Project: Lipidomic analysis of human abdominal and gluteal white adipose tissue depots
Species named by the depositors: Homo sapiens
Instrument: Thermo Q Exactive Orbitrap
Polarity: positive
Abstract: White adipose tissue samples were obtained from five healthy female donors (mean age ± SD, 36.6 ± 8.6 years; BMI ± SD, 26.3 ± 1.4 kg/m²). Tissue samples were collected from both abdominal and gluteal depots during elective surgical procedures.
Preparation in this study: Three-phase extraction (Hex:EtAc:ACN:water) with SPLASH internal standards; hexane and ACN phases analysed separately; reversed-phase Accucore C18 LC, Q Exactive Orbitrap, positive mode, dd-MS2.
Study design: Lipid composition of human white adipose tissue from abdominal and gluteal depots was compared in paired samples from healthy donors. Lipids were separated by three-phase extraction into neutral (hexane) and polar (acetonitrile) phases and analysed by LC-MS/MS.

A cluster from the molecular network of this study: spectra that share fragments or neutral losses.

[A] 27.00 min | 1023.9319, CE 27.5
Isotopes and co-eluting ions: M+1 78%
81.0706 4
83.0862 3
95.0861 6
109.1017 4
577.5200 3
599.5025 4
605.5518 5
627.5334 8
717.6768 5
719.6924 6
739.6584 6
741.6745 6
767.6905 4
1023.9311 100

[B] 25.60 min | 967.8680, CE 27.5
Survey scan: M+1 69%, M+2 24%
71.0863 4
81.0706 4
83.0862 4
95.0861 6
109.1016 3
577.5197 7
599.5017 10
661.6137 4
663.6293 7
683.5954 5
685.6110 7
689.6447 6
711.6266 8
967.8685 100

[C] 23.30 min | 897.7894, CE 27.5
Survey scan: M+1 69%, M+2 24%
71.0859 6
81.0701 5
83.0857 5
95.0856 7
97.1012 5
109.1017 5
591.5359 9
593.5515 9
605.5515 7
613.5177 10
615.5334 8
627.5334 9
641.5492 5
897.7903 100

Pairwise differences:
B vs C: delta m/z 70.0786, +C5H10
A vs C: delta m/z 126.1425, +C9H18

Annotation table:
C: C56H106NaO6+; most likely C56H106O6 as [M+Na]+. No structure assigned.
B: Ion formula probably C61H116NaO6+.
A: Ion formula probably C65H124NaO6+.
